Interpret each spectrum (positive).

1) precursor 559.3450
86.0977 <31> "C5H12N+"; 132.1020 <5> "C6H14NO2+"; 157.0616 <12> "C6H9N2O3+"; 174.0872 <12> "C6H12N3O3+"; 185.0581 <7> "C8H5N6+"; 199.1815 <100> "C11H23N2O+"; 200.1836 <12>; 201.1245 <7> "C9H17N2O3+"; 202.0832 <60> "C7H12N3O4+"; 212.0952 <10>; 227.1761 <53> "C12H23N2O2+"; 229.1188 <12> "C10H17N2O4+"; 246.1456 <23> "C10H20N3O4+"; 270.1461 <37> "C12H20N3O4+"; 271.1499 <8>; 288.1579 <5>; 296.1994 <6>; 298.1408 <12> "C13H20N3O5+"; 314.2067 <16>; 315.1675 <9> "C13H23N4O5+"; 316.1516 <30> "C13H22N3O6+"; 317.1554 <7>; 333.1781 <28> "C13H25N4O6+"; 401.2358 <5>; 428.2547 <7>; 429.2343 <20> "C19H33N4O7+"; 430.2330 <5>; 559.3503 <7> "precursor"
Call: Ion C25H47N6O8+, likely [M+H]+ of C25H46N6O8; structure open. Eluted at 217 s.

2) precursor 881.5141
263.2376 <3>; 264.2367 <3>; 265.0006 <2>; 283.0186 <100> "C6H13NaO9P+"; 284.0272 <4>; 285.0282 <2>; 286.9899 <5>; 301.0319 <2>; 599.5066 <14>; 600.5079 <15>; 601.5063 <4>; 621.4880 <5>; 622.4877 <3>; 639.4979 <2>; 878.4848 <5>; 881.5118 <23> "precursor"
Call: Ion C45H79NaO13P+, likely [M+Na]+ of C45H79O13P; structure open. Eluted at 528 s.

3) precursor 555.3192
86.0802 <7>; 86.0960 <22> "C5H12N+"; 87.0997 <5>; 120.0814 <79> "C8H10N+"; 136.0780 <6>; 182.0809 <13>; 199.1835 <11>; 227.1776 <6> "C12H23N2O2+"; 233.1652 <100> "C14H21N2O+"; 234.1686 <13>; 261.1602 <62> "C15H21N2O2+"; 262.1642 <8>; 295.1662 <44> "C15H23N2O4+"; 296.1721 <6>; 374.2473 <9>
Call: Ion C30H43N4O6+, likely [M+H]+ of C30H42N4O6; structure open. Eluted at 265 s.
Ranked candidates for C30H42N4O6 [M+H]+: CC(C)CC(NC(=O)C(N)Cc1ccccc1)C(=O)NC(CC(C)C)C(=O)NC(Cc1ccc(O)cc1)C(=O)O (in silico) 0.07; CCC(C)C(NC(=O)C(N)Cc1ccccc1)C(=O)NC(CC(C)C)C(=O)NC(Cc1ccc(O)cc1)C(=O)O (in silico) 0.04; other 0.89

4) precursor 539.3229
84.0828 <3>; 112.1126 <9> "C7H14N+"; 129.1398 <29> "C7H17N2+"; 130.1432 <5>; 147.0450 <43> "C9H7O2+"; 148.0475 <3>; 151.0779 <9>; 155.1184 <5> "C8H15N2O+"; 191.0699 <46>; 192.0742 <7>; 204.1045 <8>; 214.1913 <3> "C11H24N3O+"; 229.2048 <7>; 247.1445 <7> "C14H19N2O2+"; 248.1278 <22>; 249.1332 <3>; 275.1779 <11> "C16H23N2O2+"; 319.2036 <30> "C18H27N2O3+"; 320.2037 <7> "C22H26NO+"; 360.2288 <5> "C20H30N3O3+"; 375.2409 <24> "C20H31N4O3+"; 376.2477 <7>; 393.2848 <20>; 394.2934 <4>; 395.0311 <2>; 465.2356 <4>; 522.2960 <4> "C30H40N3O5+ (loss of NH3)"; 539.3237 <100> "precursor"
Call: Ion C30H43N4O5+, likely [M+H]+ of C30H42N4O5; structure open. Eluted at 214 s.
Ranked candidates for C30H42N4O5 [M+H]+: COc1ccc(C=CC(=O)N2CCCCNCCCNC(c3ccc(O)cc3)CC(=O)NCCC2)cc1OC (in silico) 0.13; other 0.87

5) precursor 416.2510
72.0828 <5>; 86.0974 <21> "C5H12N+"; 133.0614 <45> "C4H9N2O3+"; 157.1342 <100> "C8H17N2O+"; 158.1377 <12>; 185.1294 <54> "C9H17N2O2+"; 185.1636 <7>; 215.1048 <11> "C9H15N2O4+"; 232.1285 <24>
Call: Ion C18H34N5O6+, likely [M+H]+ of C18H33N5O6; structure open. Likely class: Polypeptides. Eluted at 59 s.
Ranked candidates for C18H33N5O6 [M+H]+: CC(C)CC(NC(=O)C(C)N)C(=O)NC(C(=O)NC(CC(N)=O)C(=O)O)C(C)C (in silico) 0.07; CCC(C)C(NC(=O)C(C)N)C(=O)NC(C(=O)NC(CC(N)=O)C(=O)O)C(C)C (in silico) 0.04; other 0.89

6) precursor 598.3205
70.0650 <9> "C4H8N+"; 133.0619 <4> "C4H9N2O3+"; 155.0833 <4>; 159.0763 <4>; 183.1500 <60> "C10H19N2O+"; 184.1543 <5>; 211.1431 <3>; 213.0889 <12>; 227.1394 <2>; 228.1336 <3>; 230.1149 <100>; 231.1189 <13>; 238.1212 <3>; 240.1765 <4>; 256.1301 <31>; 257.1360 <4>; 341.2186 <42>; 342.2256 <5>; 369.2143 <17>; 438.2756 <3>; 440.2534 <4>; 466.2633 <4>; 598.3227 <10> "precursor"
Call: Ion C26H44N7O9+, likely [M+H]+ of C26H43N7O9; structure open. Likely class: Polypeptides. Eluted at 181 s.
Ranked candidates for C26H43N7O9 [M+H]+: CCC(C)C(NC(=O)C1CCCN1C(=O)CNC(=O)C(N)C(C)O)C(=O)N1CCCC1C(=O)NC(CC(N)=O)C(=O)O (in silico) 0.15; other 0.85

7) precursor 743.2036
120.0792 <3>; 133.0470 <3>; 145.0514 <3>; 155.0833 <4>; 183.1507 <7>; 230.1132 <24>; 231.1215 <4>; 240.0977 <4>; 240.1686 <9>; 256.1320 <3>; 288.1363 <5>; 303.0004 <4> "C10H7O11+"; 303.0505 <100> "C15H11O7+"; 304.0536 <13>; 341.2159 <7>; 358.2128 <3>; 403.1942 <5> "C26H27O4+"; 440.2478 <3>; 465.1033 <3>; 470.2754 <3>; 488.2862 <16>; 497.2421 <4>; 497.2780 <4>; 498.2721 <5>; 516.2734 <13>; 598.3256 <4>
Call: Ion formula C32H39O20+; adduct and structure open. Eluted at 219 s.

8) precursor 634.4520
85.1010 <11> "C6H13+"; 89.0607 <34> "C4H9O2+"; 121.0664 <17>; 133.0861 <67> "C6H13O3+"; 147.0773 <19>; 165.0921 <27> "C10H13O2+"; 177.1124 <34> "C8H17O4+"; 209.1172 <17> "C12H17O3+"; 221.1383 <15> "C10H21O5+"; 247.2065 <63> "C17H27O+"; 248.2070 <13>; 291.2323 <100> "C19H31O2+"; 292.2374 <21>; 335.2557 <17>; 491.2802 <14>; 491.3658 <8>; 617.4243 <41>; 618.4412 <15>; 634.4543 <33> "precursor"
Call: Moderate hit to Nonoxynol-9, O(CCOCCOCCOCCO)CCOCCOCCOCCOCCOc1ccc(CCCCCCCCC)cc1; C33H60O10 as [M+NH4]+. The formula is firmer than the structure. Eluted at 457 s.

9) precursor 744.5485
95.0882 <5>; 121.1034 <3>; 184.0737 <100> "C5H15NO4P+"; 185.0785 <5>; 263.2394 <9> "C18H31O+"; 265.2539 <6> "C18H33O+"; 306.2774 <9>; 307.2838 <5>; 337.2751 <7> "C21H37O3+"; 339.2910 <6> "C21H39O3+"; 600.5184 <4>; 601.5187 <71> "C39H69O4+"; 602.5186 <28> "C38H68NO4+"; 603.5328 <11>; 604.5328 <4> "C38H70NO4+"
Call: Ion formula C41H79NO8P+; adduct and structure open. Eluted at 611 s.

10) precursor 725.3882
136.0772 <11> "C8H10NO+"; 173.1298 <18> "C8H17N2O2+"; 201.1247 <75> "C9H17N2O3+"; 202.1219 <6>; 255.1677 <5> "C8H23N4O5+"; 261.1248 <4> "C14H17N2O3+"; 263.1401 <100> "C14H19N2O3+"; 264.1406 <17>; 300.1371 <4>; 300.1918 <65>; 301.2001 <7> "C12H25N6O3+"; 397.2458 <4>; 426.2035 <27> "C23H28N3O5+"; 427.2126 <9>; 435.2626 <5>; 463.2567 <10> "C23H35N4O6+"; 725.3955 <4> "precursor"
Call: Ion C37H53N6O9+, likely [M+H]+ of C37H52N6O9; structure open. Likely class: Carboxylic acids and derivatives. Eluted at 268 s.
Ranked candidates for C37H52N6O9 [M+H]+: CC(C)CC(NC(=O)C(N)CO)C(=O)NC(C(=O)NC(Cc1ccc(O)cc1)C(=O)N1CCCC1C(=O)NC(Cc1ccccc1)C(=O)O)C(C)C (in silico) 0.10; other 0.90

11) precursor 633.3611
70.0682 <9>; 86.0969 <11> "C5H12N+"; 101.0716 <7> "C4H9N2O+"; 182.0809 <11>; 183.1496 <71> "C10H19N2O+"; 184.1556 <16>; 211.1457 <89> "C11H19N2O2+"; 212.1508 <14>; 242.1509 <21> "C11H20N3O3+"; 247.1079 <8> "C13H15N2O3+"; 292.1304 <54> "C14H18N3O4+"; 293.1159 <56>; 294.1184 <11>; 310.1403 <70> "C14H20N3O5+"; 311.1378 <8>; 324.2314 <8>; 331.0641 <10>; 339.2048 <42>; 340.2085 <14>; 341.2528 <6> "C12H33N6O5+"; 452.2903 <25>; 453.2849 <14>; 470.2922 <6>; 503.2515 <8> "C25H35N4O7+"; 520.2799 <60>; 521.2822 <19>; 522.2904 <6>; 633.3599 <100> "precursor"
Call: Ion C31H49N6O8+, likely [M+H]+ of C31H48N6O8; structure open. Eluted at 224 s.

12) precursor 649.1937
307.0634 <3> "C9H16NaO10+"; 311.0760 <2>; 333.0804 <2> "C11H18NaO10+"; 365.1069 <15> "C12H22NaO11+"; 366.1114 <1>; 487.1438 <1> "C19H28NaO13+"; 509.1483 <2> "C18H30NaO15+"; 649.1942 <100> "precursor"
Call: Ion C25H38NaO18+, likely [M+Na]+ of C25H38O18; structure open. Eluted at 27 s.

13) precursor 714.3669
86.0978 <8> "C5H12N+"; 148.0611 <6> "C5H10NO4+"; 181.0969 <4>; 199.1804 <16> "C11H23N2O+"; 209.0913 <9>; 216.0988 <8>; 226.0835 <4>; 227.1769 <26> "C12H23N2O2+"; 228.1335 <6>; 244.0944 <23>; 245.1136 <100> "C10H17N2O5+"; 246.1195 <9>; 340.1505 <4>; 341.1474 <5>; 341.2183 <35>; 342.2199 <9>; 356.1470 <4>; 357.1792 <14>; 374.1534 <9>; 385.1732 <4>; 442.2666 <12>; 453.2342 <7>; 470.1884 <5>; 470.2634 <37>; 471.1767 <4>; 471.2624 <11>; 488.2028 <5> "C19H30N5O10+"; 714.3633 <21> "precursor"
Call: Ion C31H52N7O12+, likely [M+H]+ of C31H51N7O12; structure open. Likely class: Peptidomimetics. Eluted at 191 s.

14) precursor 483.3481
107.0859 <5> "C8H11+"; 109.1032 <6>; 121.1006 <11> "C9H13+"; 133.1018 <7> "C10H13+"; 135.1185 <6>; 145.1023 <7> "C11H13+"; 149.1331 <9> "C11H17+"; 159.1177 <9> "C12H15+"; 161.1338 <9> "C12H17+"; 163.1482 <7> "C12H19+"; 173.1322 <48> "C13H17+"; 185.1337 <7> "C14H17+"; 187.1486 <100> "C14H19+"; 188.1529 <12>; 189.1656 <8> "C14H21+"; 191.1801 <28> "C14H23+"; 192.1810 <5>; 203.1808 <19> "C15H23+"; 205.1948 <5> "C15H25+"; 207.1398 <6> "C13H19O2+"; 219.1390 <7> "C14H19O2+"; 233.1545 <27> "C15H21O2+"; 234.1609 <7>; 247.1692 <42> "C16H23O2+"; 248.1736 <9>; 377.3243 <8>; 437.3409 <9> "C30H45O2+ (loss of CH2O2)"; 483.3485 <8> "precursor"
Call: Ion formula C31H47O4+; adduct and structure open. Eluted at 304 s.

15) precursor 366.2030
86.0976 <38> "C5H12N+"; 87.1014 <5>; 120.0811 <70> "C8H10N+"; 121.0873 <4>; 149.0630 <3>; 166.0871 <100> "C9H12NO2+"; 167.0909 <8>; 172.0748 <4>; 173.1285 <30> "C8H17N2O2+"; 174.1318 <3>; 201.1222 <9>; 207.1131 <25> "C11H15N2O2+"; 235.1061 <10>; 253.1183 <51> "C12H17N2O4+"; 254.1206 <5>; 303.0532 <8>
Call: Ion C18H28N3O5+, likely [M+H]+ of C18H27N3O5; structure open. Eluted at 223 s.
Ranked candidates for C18H27N3O5 [M+H]+: Ile-Ser-Phe, CCC(C)C(N)C(=O)NC(CO)C(=O)NC(Cc1ccccc1)C(=O)O 0.50; Leu-Ser-Phe, CC(C)CC(N)C(=O)NC(CO)C(=O)NC(Cc1ccccc1)C(=O)O 0.12; other 0.38

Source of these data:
Source given for the study: food metagenome
MS platform: maXis
Preparation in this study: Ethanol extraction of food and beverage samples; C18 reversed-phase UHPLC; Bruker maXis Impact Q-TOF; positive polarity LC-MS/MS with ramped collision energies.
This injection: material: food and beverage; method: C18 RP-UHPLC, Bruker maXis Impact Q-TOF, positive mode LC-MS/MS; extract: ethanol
Project: Global Foodomics dataset 3500
